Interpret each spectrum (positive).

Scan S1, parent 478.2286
215.1067 (11.5) <C14H15O2+>,
191.1069 (15.8) <C12H15O2+>,
173.0963 (18.0) <C12H13O+>,
150.0762 (17.9) <C5H12NO4+>,
149.0962 (37.9) <C10H13O+>,
149.0599 (32.1) <C9H9O2+>,
145.0498 (15.0) <C6H9O4+>,
133.0498 (70.5) <C5H9O4+>,
115.0391 (100.0) <C5H7O3+>,
107.0492 (59.9) <C7H7O+>,
97.0285 (57.9) <C5H5O2+>,
87.0441 (37.2) <C4H7O2+>,
85.0285 (27.5) <C4H5O2+>,
69.0338 (29.2) <C4H5O+>
ID: Ion formula C21H36NO11+; adduct and structure open. Likely class: Fatty Acyls. (p = 1.00). Retention 2.5 min.

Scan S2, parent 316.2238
265.1432 (5.1),
185.1289 (26.0) <C9H17N2O2+>,
158.1367 (10.8),
157.1337 (100.0) <C8H17N2O+>,
137.0601 (5.6) <C8H9O2+>,
132.1022 (6.1) <C6H14NO2+>,
123.0442 (4.9) <C7H7O2+>,
116.0709 (7.8) <C5H10NO2+>,
91.8885 (3.9),
87.0998 (4.5),
86.0965 (80.6) <C5H12N+>,
84.0809 (5.5) <C5H10N+>,
72.0811 (5.5) <C4H10N+>,
70.0654 (6.4) <C4H8N+>
ID: Ion C15H30N3O4+, likely [M+H]+ of C15H29N3O4; structure open. (p = 0.97). Retention 2.5 min.
Ranked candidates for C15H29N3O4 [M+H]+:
Ala-Ile-Ile, CCC(C)C(NC(=O)C(NC(=O)C(C)N)C(C)CC)C(=O)O, p=0.08
Ala-Ile-Leu, CCC(C)C(NC(=O)C(C)N)C(=O)NC(CC(C)C)C(=O)O, p=0.06
Ala-Leu-Ile, CCC(C)C(NC(=O)C(CC(C)C)NC(=O)C(C)N)C(=O)O, p=0.05
Ala-Leu-Leu, CC(C)CC(NC(=O)C(CC(C)C)NC(=O)C(C)N)C(=O)O, p=0.03
none of these, p=0.78

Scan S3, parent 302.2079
221.0808 (8.7),
203.0706 (4.4),
180.1022 (3.4),
179.0706 (2.3),
171.1129 (20.3),
161.0597 (10.5),
144.1214 (7.7),
143.1181 (100.0) <C7H15N2O+>,
132.1021 (16.5) <C6H14NO2+>,
116.0709 (2.7) <C5H10NO2+>,
87.0998 (4.3),
86.0965 (73.4) <C5H12N+>,
75.0555 (8.5),
70.0654 (2.2) <C4H8N+>
ID: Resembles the [M+H]+ spectrum of ValylIsoleucine (CCC(C)C(NC(=O)C(N)C(C)C)C(=O)O, m/z 231.1703); the precursor differs by +C3H5NO. So [M+H]+ of C14H27N3O4. Treat the relationship as a lead only. Retention 2.6 min.

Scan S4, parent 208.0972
208.0971 (19.8) <precursor>,
180.1021 (57.1) <C10H14NO2+ (CO lost)>,
162.0914 (18.2) <C10H12NO+ (CH2O2 lost)>,
150.0915 (23.5) <C9H12NO+ (C2H2O2 lost)>,
149.0961 (10.1) <C10H13O+ (CHNO2 lost)>,
148.0759 (15.2) <C9H10NO+ (C2H4O2 lost)>,
122.0602 (31.8) <C7H8NO+ (C4H6O2 lost)>,
120.0810 (42.7) <C8H10N+ (C3H4O3 lost)>,
108.0445 (100.0) <C6H6NO+>,
101.0598 (62.4) <C5H9O2+>,
84.9598 (10.2),
83.0492 (15.7) <C5H7O+>,
80.0496 (22.2) <C5H6N+>,
55.0547 (34.1) <C4H7+>
ID: Ion formula C11H14NO3+; adduct and structure open. (p = 0.93). Retention 2.5 min.

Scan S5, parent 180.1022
180.1022 (100.0) <precursor>,
164.0703 (18.2) <C9H10NO2+ (CH4 lost)>,
163.1117 (18.9),
150.0914 (22.8) <C9H12NO+ (CH2O lost)>,
139.9637 (13.4),
136.0760 (14.3) <C8H10NO+ (C2H4O lost)>,
129.9792 (14.7),
123.0806 (27.6) <C8H11O+ (C2H3NO lost)>,
121.1014 (96.5) <C9H13+ (CHNO2 lost)>,
112.9670 (14.3),
111.9684 (63.2),
101.0598 (19.8) <C5H9O2+ (C5H5N lost)>,
83.0493 (14.2) <C5H7O+ (C5H7NO lost)>,
80.0497 (35.8) <C5H6N+>
ID: Ion formula C10H14NO2+; adduct and structure open. (p = 0.93). Retention 2.6 min.
Ranked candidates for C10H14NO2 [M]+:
carboxybutylpyridinium, O=C(O)CCCC[n+]1ccccc1, p=0.17
none of these, p=0.83
